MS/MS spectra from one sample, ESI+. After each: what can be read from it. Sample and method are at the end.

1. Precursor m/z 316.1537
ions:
  121.0647: 10000  # C8H9O+
  316.1535: 9995  # precursor
  138.0910: 8442  # C8H12NO+
  137.0594: 4722  # C8H9O2+
Annotation: Likely formula C18H21NO4 ([M+H]+, ion C18H22NO4+). Likely class: Phenols. Confidence 0.99. Eluted at 7.9 min.
Ranked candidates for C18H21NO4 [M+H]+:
  n-dihydroferuloyltyramine, COc1cc(CCC(=O)NCCc2ccc(O)cc2)ccc1O, p=0.46
  none of these, p=0.54

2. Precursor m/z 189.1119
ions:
  125.0959: 10000  # C8H13O+
  189.1116: 6416  # precursor
  97.1013: 6372  # C7H13+
  83.0858: 1827  # C6H11+
  107.0856: 1327  # C8H11+
  171.1011: 1080  # C9H15O3+
  55.0547: 841  # C4H7+
  143.1062: 678  # C8H15O2+
  153.0906: 652  # C9H13O2+
  135.0802: 639  # C9H11O+
  69.0339: 533  # C4H5O+
  67.0547: 439  # C5H7+
Annotation: Ion formula C9H17O4+; adduct and structure open. Likely class: Fatty Acyls. Confidence 1.00. Eluted at 7.8 min.

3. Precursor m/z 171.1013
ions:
  97.1013: 10000  # C7H13+
  83.0858: 5356  # C6H11+
  55.0548: 5054  # C4H7+
  125.0960: 4460  # C8H13O+
  107.0856: 2267  # C8H11+
  89.0712: 1796
  148.0182: 1351
  81.0702: 1278  # C6H9+
  67.0547: 1263  # C5H7+
  79.0546: 1022  # C6H7+
  72.0449: 886
  69.0703: 832  # C5H9+
  130.0077: 764
  148.9766: 758
  69.0340: 732  # C4H5O+
  55.0185: 526  # C3H3O+
  83.0496: 440  # C5H7O+
  93.0699: 409  # C7H9+
Annotation: Ion formula C9H15O3+; adduct and structure open. Likely class: Lactones. Confidence 1.00. Eluted at 7.8 min.

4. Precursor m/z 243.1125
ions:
  98.0602: 10000  # C5H8NO+
  126.0547: 8091  # C6H8NO2+
  243.1146: 2646  # precursor
  93.0699: 410  # C7H9+
  130.9379: 408
Annotation: Likely formula C14H14N2O2 ([M+H]+, ion C14H15N2O2+). Confidence 0.90. Eluted at 8.1 min.

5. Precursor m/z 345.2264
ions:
  291.1946: 10000  # C18H27O3+
  137.0595: 7842  # C8H9O2+
  123.0803: 6392  # C8H11O+
  309.2051: 4915  # C18H29O4+
  223.1322: 4539
  163.0750: 4221  # C10H11O2+
  345.2263: 3665  # precursor
  71.0496: 2852  # C4H7O+
  273.1839: 2296  # C18H25O2+
  133.0645: 2135  # C9H9O+
  327.2150: 1958
  211.1322: 1899  # C12H19O3+
  81.0702: 1500  # C6H9+
  295.1316: 1471
  95.0492: 1267  # C6H7O+
  327.1570: 1138
  121.1011: 1133  # C9H13+
  85.0651: 1052  # C5H9O+
  109.0646: 851  # C7H9O+
  241.1438: 831  # C13H21O4+
  163.1112: 770  # C11H15O+
  125.0959: 760  # C8H13O+
  131.0853: 759  # C10H11+
  189.1120: 682  # C9H17O4+
  117.0696: 649  # C9H9+
  105.0698: 619  # C8H9+
  93.0700: 592  # C7H9+
  139.1114: 589  # C9H15O+
Annotation: Likely formula C18H32O6 ([M+H]+, ion C18H33O6+). Confidence 0.80. Eluted at 8.0 min.
Ranked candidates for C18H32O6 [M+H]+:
  delta14-9-PhytoF, CCC(O)C=CC(O)C1CC(O)C(CCCCCCCC(=O)O)O1, p=0.06
  delta14-10-PhytoF, CCC(O)C=CC1OC(C(O)CCCCCCCC(=O)O)CC1O, p=0.06
  none of these, p=0.88

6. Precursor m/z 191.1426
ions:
  133.1009: 10000  # C10H13+
  191.1425: 3647  # precursor
  137.0958: 2399  # C9H13O+
  173.1321: 1515  # C13H17+
  149.1321: 1263  # C11H17+
  107.0856: 1067  # C8H11+
  69.0339: 642  # C4H5O+
  121.1010: 576  # C9H13+
  167.9766: 521
Annotation: Ion formula C13H19O+; adduct and structure open. Confidence 1.00. Eluted at 7.7 min.

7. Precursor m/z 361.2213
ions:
  307.1894: 10000  # C18H27O4+
  269.1739: 9048  # C15H25O4+
  289.1788: 7793  # C18H25O3+
  233.1529: 5200  # C15H21O2+
  123.0804: 5093  # C8H11O+
  325.2003: 4993  # C18H29O5+
  189.1120: 3867  # C9H17O4+
  251.1632: 3845  # C15H23O3+
  225.1479: 3440  # C13H21O3+
  141.0903: 3362  # C8H13O2+
  361.2195: 3181  # precursor
  105.0702: 2415  # C8H9+
  237.1478: 2380
  203.1266: 2194  # C10H19O4+
  125.0960: 1980  # C8H13O+
  223.1325: 1960
  71.0496: 1729  # C4H7O+
  185.1171: 1691  # C10H17O3+
  125.0596: 1674  # C7H9O2+
  207.1376: 1531
  97.0649: 1444  # C6H9O+
  107.0490: 1383  # C7H7O+
  211.1328: 1377  # C12H19O3+
  67.0546: 1283  # C5H7+
  271.1686: 1282  # C18H23O2+
  135.0804: 1260  # C9H11O+
  137.0954: 1249  # C9H13O+
  119.0854: 1237  # C9H11+
Annotation: Likely formula C18H32O7 ([M+H]+, ion C18H33O7+). Confidence 0.87. Eluted at 8.0 min.

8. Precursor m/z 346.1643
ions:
  151.0750: 10000  # C9H11O2+
  346.1644: 8267  # precursor
  168.1014: 4736  # C9H14NO2+
  137.0594: 3474  # C8H9O2+
  292.1981: 1586
  310.2080: 518
Annotation: Likely formula C19H23NO5 ([M+H]+, ion C19H24NO5+). Likely class: Phenols. Confidence 0.98. Eluted at 8.1 min.

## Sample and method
Species: Solanum
MS platform: Q Exactive Plus
Preparation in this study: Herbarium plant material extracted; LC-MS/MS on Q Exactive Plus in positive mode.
Run details: method: positive mode, Q Exactive Plus; material: herbarium plant specimen
Title: RFA Herbarium Solanum samples 2018
Keywords: Solanum, Herbarium
MassIVE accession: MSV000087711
